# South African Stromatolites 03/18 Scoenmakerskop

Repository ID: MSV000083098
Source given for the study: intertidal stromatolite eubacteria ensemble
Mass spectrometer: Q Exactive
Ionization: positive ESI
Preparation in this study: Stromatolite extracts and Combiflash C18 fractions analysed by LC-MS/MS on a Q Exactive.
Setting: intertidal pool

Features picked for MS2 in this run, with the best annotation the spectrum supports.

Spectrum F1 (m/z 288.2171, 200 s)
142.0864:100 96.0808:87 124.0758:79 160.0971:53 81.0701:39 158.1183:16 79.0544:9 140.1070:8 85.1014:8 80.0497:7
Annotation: The ion is C15H30NO4+.
Fragment ions: 79.0544: C6H7+ | 80.0497: C5H6N+ | 81.0701: C6H9+ | 85.1014: C6H13+ | 96.0808: C6H10N+ | 124.0758: C7H10NO+ | 140.1070: C8H14NO+ | 142.0864: C7H12NO2+ | 158.1183: C8H16NO2+ | 160.0971: C7H14NO3+

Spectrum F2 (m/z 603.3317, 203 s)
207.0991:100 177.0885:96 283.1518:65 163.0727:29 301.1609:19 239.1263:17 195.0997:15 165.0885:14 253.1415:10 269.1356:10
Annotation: No annotation.

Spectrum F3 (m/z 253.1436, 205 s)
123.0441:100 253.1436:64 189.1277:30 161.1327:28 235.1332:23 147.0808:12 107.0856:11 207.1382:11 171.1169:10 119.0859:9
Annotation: C14H21O4+; most likely C14H20O4 as [M+H]+. No structure assigned.
Fragment ions: 107.0856: C8H11+ | 119.0859: C9H11+ | 123.0441: C7H7O2+ | 147.0808: C10H11O+ | 161.1327: C12H17+ | 171.1169: C13H15+ | 189.1277: C13H17O+ | 207.1382: C13H19O2+ | 235.1332: C14H19O3+ | 253.1436: C14H21O4+ (precursor)

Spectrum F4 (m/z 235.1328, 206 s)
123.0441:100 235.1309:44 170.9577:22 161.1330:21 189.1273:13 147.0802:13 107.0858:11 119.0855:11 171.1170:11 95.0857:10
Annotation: The ion is C14H19O3+.
Fragment ions: 95.0857: C7H11+ | 107.0858: C8H11+ | 119.0855: C9H11+ | 123.0441: C7H7O2+ | 147.0802: C10H11O+ | 161.1330: C12H17+ | 171.1170: C13H15+ | 189.1273: C13H17O+ | 235.1309: C14H19O3+ (precursor)

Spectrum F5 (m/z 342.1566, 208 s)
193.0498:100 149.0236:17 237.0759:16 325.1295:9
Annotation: C16H24NO7+; most likely C16H20O7 as [M+NH4]+. No structure assigned.
Ranked candidates for C16H20O7 [M+NH4]+: O=C1OCCOCCOCCOCCOC(=O)c2cccc1c2 (0.27) | O=C1OCCOCCOCCOCCOC(=O)c2ccccc21 (0.08) | O=C1OCCOCCOCCOCCOC(=O)c2ccc1cc2 (0.04) | not listed (0.61)
Fragment ions: 149.0236: C8H5O3+ | 193.0498: C10H9O4+ | 237.0759: C12H13O5+ | 325.1295: C16H21O7+

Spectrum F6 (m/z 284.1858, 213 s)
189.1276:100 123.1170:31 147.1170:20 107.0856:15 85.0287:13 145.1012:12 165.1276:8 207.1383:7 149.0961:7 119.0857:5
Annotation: C15H26NO4+; most likely C15H22O4 as [M+NH4]+. No structure assigned.
Fragment ions: 85.0287: C4H5O2+ | 107.0856: C8H11+ | 119.0857: C9H11+ | 123.1170: C9H15+ | 145.1012: C11H13+ | 147.1170: C11H15+ | 149.0961: C10H13O+ | 165.1276: C11H17O+ | 189.1276: C13H17O+ | 207.1383: C13H19O2+

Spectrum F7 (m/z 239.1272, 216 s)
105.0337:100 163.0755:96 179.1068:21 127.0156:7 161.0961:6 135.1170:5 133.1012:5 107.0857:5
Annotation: C13H19O4+; most likely C13H18O4 as [M+H]+. No structure assigned. Class: Benzene and substituted derivatives.
Fragment ions: 105.0337: C7H5O+ | 107.0857: C8H11+ | 133.1012: C10H13+ | 135.1170: C10H15+ | 161.0961: C11H13O+ | 163.0755: C10H11O2+ | 179.1068: C11H15O2+

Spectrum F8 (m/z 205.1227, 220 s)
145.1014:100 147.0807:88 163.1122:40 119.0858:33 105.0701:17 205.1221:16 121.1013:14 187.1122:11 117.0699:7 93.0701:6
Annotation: The ion is C13H17O2+.
Fragment ions: 93.0701: C7H9+ | 105.0701: C8H9+ | 117.0699: C9H9+ | 119.0858: C9H11+ | 121.1013: C9H13+ | 145.1014: C11H13+ | 147.0807: C10H11O+ | 163.1122: C11H15O+ | 187.1122: C13H15O+ | 205.1221: C13H17O2+ (precursor)

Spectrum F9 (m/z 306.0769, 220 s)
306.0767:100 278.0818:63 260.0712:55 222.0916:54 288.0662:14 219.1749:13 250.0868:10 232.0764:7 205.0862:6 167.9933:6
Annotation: The ion is C18H12NO4+.
Fragment ions: 222.0916: C15H12NO+ | 232.0764: C16H10NO+ | 250.0868: C16H12NO2+ | 260.0712: C17H10NO2+ | 278.0818: C17H12NO3+ | 288.0662: C18H10NO3+ | 306.0767: C18H12NO4+ (precursor)

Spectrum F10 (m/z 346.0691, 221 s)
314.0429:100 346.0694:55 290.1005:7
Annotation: C18H13NNaO5+; most likely C18H13NO5 as [M+Na]+. No structure assigned. Another ion of the same compound would help confirm this.
Fragment ions: 314.0429: C17H9NNaO4+ | 346.0694: C18H13NNaO5+ (precursor)

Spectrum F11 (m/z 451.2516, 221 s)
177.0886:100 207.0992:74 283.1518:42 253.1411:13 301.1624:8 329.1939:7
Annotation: No annotation.

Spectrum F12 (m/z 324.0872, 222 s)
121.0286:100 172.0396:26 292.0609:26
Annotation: C18H14NO5+; most likely C18H13NO5 as [M+H]+. No structure assigned.
Ranked candidates for C18H13NO5 [M+H]+: COC(=O)c1ccccc1NC=C1C(=O)Oc2ccccc2C1=O (in silico) (0.14) | not listed (0.86)
Fragment ions: 121.0286: C7H5O2+ | 172.0396: C10H6NO2+ | 292.0609: C17H10NO4+

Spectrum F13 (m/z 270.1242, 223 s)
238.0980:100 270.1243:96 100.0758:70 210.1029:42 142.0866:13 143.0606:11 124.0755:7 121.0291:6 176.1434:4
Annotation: C15H16N3O2+; most likely C15H15N3O2 as [M+H]+. No structure assigned.
Fragment ions: 100.0758: C5H10NO+ | 121.0291: C7H5O2+ | 124.0755: C7H10NO+ | 142.0866: C7H12NO2+ | 143.0606: C9H7N2+ | 210.1029: C13H12N3+ | 238.0980: C14H12N3O+ | 270.1243: C15H16N3O2+ (precursor)

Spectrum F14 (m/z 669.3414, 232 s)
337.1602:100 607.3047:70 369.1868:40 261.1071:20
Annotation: Not annotated.

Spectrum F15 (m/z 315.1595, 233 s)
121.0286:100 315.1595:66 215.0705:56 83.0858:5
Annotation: C19H23O4+; most likely C19H22O4 as [M+H]+. No structure assigned.
Fragment ions: 83.0858: C6H11+ | 121.0286: C7H5O2+ | 215.0705: C13H11O3+ | 315.1595: C19H23O4+ (precursor)

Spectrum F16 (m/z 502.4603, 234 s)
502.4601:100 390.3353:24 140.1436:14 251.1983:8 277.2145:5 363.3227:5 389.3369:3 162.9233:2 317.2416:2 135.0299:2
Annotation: Not annotated.

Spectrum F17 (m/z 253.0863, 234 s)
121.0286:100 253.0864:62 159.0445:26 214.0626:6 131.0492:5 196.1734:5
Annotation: The ion is C16H13O3+.
Fragment ions: 121.0286: C7H5O2+ | 131.0492: C9H7O+ | 159.0445: C10H7O2+ | 253.0864: C16H13O3+ (precursor)

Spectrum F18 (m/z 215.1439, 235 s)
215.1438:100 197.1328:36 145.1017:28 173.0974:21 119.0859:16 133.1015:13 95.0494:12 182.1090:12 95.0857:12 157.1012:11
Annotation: The ion is C15H19O+.
Fragment ions: 95.0494: C6H7O+ | 95.0857: C7H11+ | 119.0859: C9H11+ | 133.1015: C10H13+ | 145.1017: C11H13+ | 157.1012: C12H13+ | 182.1090: C14H14+• | 197.1328: C15H17+ | 215.1438: C15H19O+ (precursor)

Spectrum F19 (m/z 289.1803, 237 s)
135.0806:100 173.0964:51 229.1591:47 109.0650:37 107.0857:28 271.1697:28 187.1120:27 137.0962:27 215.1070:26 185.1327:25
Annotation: The ion is C18H25O3+.
Fragment ions: 107.0857: C8H11+ | 109.0650: C7H9O+ | 135.0806: C9H11O+ | 137.0962: C9H13O+ | 173.0964: C12H13O+ | 185.1327: C14H17+ | 187.1120: C13H15O+ | 215.1070: C14H15O2+ | 229.1591: C16H21O+ | 271.1697: C18H23O2+

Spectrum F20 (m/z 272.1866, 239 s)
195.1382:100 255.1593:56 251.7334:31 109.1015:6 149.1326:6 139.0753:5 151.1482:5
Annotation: C14H26NO4+; most likely C14H22O4 as [M+NH4]+. No structure assigned.
Ranked candidates for C14H22O4 [M+NH4]+: CCC1(C(C)C)OC(=O)C(=C(C)OC(C)=O)C1C (0.16) | CC(C)(C)CC(C)(C)C1=CC(=O)OC1CC(=O)O (0.06) | CCC1(CC)OC(=O)C(=C(C)OC(C)=O)C1(C)C (0.05) | not listed (0.73)
Fragment ions: 109.1015: C8H13+ | 139.0753: C8H11O2+ | 149.1326: C11H17+ | 151.1482: C11H19+ | 195.1382: C12H19O2+ | 255.1593: C14H23O4+

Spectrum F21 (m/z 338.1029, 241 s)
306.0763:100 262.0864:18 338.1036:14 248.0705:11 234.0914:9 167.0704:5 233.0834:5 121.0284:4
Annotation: The ion is C19H16NO5+.
Fragment ions: 121.0284: C7H5O2+ | 167.0704: C9H11O3+ | 234.0914: C16H12NO+ | 248.0705: C16H10NO2+ | 262.0864: C17H12NO2+ | 306.0763: C18H12NO4+ | 338.1036: C19H16NO5+ (precursor)

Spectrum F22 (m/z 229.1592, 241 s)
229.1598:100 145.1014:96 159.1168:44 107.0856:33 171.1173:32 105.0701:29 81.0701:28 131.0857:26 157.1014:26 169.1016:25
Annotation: The ion is C16H21O+.
Fragment ions: 81.0701: C6H9+ | 105.0701: C8H9+ | 107.0856: C8H11+ | 131.0857: C10H11+ | 145.1014: C11H13+ | 157.1014: C12H13+ | 159.1168: C12H15+ | 169.1016: C13H13+ | 171.1173: C13H15+ | 229.1598: C16H21O+ (precursor)

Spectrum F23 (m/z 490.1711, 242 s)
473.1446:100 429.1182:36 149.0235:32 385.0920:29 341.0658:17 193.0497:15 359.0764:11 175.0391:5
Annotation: C24H28NO10+; most likely C24H24O10 as [M+NH4]+. No structure assigned.
Ranked candidates for C24H24O10 [M+NH4]+: O=C1OCCOCCOC(=O)c2ccc(cc2)C(=O)OCCOCCOC(=O)c2ccc1cc2 (0.22) | O=C1OCCOCCOC(=O)c2cccc(c2)C(=O)OCCOCCOC(=O)c2cccc1c2 (0.13) | O=C1OCCOCCOC(=O)c2ccccc2C(=O)OCCOCCOC(=O)c2ccccc21 (0.05) | not listed (0.60)
Fragment ions: 149.0235: C8H5O3+ | 175.0391: C10H7O3+ | 193.0497: C10H9O4+ | 341.0658: C18H13O7+ | 359.0764: C18H15O8+ | 385.0920: C20H17O8+ | 429.1182: C22H21O9+ | 473.1446: C24H25O10+

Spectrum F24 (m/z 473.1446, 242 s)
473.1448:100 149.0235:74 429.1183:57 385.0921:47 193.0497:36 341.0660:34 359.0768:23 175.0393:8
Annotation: The ion is C24H25O10+. Class: Carboxylic acids and derivatives.
Fragment ions: 149.0235: C8H5O3+ | 175.0393: C10H7O3+ | 193.0497: C10H9O4+ | 341.0660: C18H13O7+ | 359.0768: C18H15O8+ | 385.0921: C20H17O8+ | 429.1183: C22H21O9+ | 473.1448: C24H25O10+ (precursor)

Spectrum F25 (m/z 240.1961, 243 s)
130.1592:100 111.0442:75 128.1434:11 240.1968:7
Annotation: C14H26NO2+; most likely C14H25NO2 as [M+H]+. No structure assigned.
Ranked candidates for C14H25NO2 [M+H]+: [5-[(octylamino)methyl]furan-2-yl]methanol, CCCCCCCCNCc1ccc(CO)o1 (0.45) | [5-[(dibutylamino)methyl]furan-2-yl]methanol, CCCCN(CCCC)Cc1ccc(CO)o1 (0.24) | [5-[[bis(2-methylpropyl)amino]methyl]furan-2-yl]methanol, CC(C)CN(Cc1ccc(CO)o1)CC(C)C (0.04) | not listed (0.27)
Fragment ions: 111.0442: C6H7O2+ | 128.1434: C8H18N+ | 130.1592: C8H20N+ | 240.1968: C14H26NO2+ (precursor)

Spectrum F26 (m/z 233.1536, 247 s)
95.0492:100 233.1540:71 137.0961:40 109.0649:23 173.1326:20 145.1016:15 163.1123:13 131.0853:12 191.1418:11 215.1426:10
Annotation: The ion is C15H21O2+.
Fragment ions: 95.0492: C6H7O+ | 109.0649: C7H9O+ | 131.0853: C10H11+ | 137.0961: C9H13O+ | 145.1016: C11H13+ | 163.1123: C11H15O+ | 173.1326: C13H17+ | 215.1426: C15H19O+ | 233.1540: C15H21O2+ (precursor)

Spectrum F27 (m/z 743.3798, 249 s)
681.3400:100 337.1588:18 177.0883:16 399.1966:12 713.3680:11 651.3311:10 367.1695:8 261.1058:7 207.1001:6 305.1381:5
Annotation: Unassigned.

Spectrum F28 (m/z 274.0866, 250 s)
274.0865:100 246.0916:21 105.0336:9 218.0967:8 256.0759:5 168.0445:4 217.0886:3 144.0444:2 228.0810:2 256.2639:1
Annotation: The ion is C18H12NO2+.
Fragment ions: 105.0336: C7H5O+ | 144.0444: C9H6NO+ | 168.0445: C11H6NO+ | 217.0886: C16H11N+• | 218.0967: C16H12N+ | 228.0810: C17H10N+ | 246.0916: C17H12NO+ | 256.0759: C18H10NO+ | 274.0865: C18H12NO2+ (precursor)

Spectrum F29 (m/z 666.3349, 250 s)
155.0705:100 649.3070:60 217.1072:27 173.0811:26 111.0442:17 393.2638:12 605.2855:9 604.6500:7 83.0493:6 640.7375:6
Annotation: C30H52NO15+; most likely C30H48O15 as [M+NH4]+. No structure assigned.
Ranked candidates for C30H48O15 [M+NH4]+: O=C1CCCCC(=O)OCCOCCOC(=O)CCCCC(=O)OCCOCCOC(=O)CCCCC(=O)OCCOCCO1 (in silico) (0.21) | not listed (0.79)
Fragment ions: 83.0493: C5H7O+ | 111.0442: C6H7O2+ | 155.0705: C8H11O3+ | 173.0811: C8H13O4+ | 217.1072: C10H17O5+ | 393.2638: C23H37O5+ | 649.3070: C30H49O15+

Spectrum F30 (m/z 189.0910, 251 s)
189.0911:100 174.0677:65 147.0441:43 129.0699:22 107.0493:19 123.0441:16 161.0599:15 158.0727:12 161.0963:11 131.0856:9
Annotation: The ion is C12H13O2+.
Fragment ions: 107.0493: C7H7O+ | 123.0441: C7H7O2+ | 129.0699: C10H9+ | 131.0856: C10H11+ | 147.0441: C9H7O2+ | 158.0727: C11H10O+• | 161.0599: C10H9O2+ | 161.0963: C11H13O+ | 174.0677: C11H10O2+• | 189.0911: C12H13O2+ (precursor)
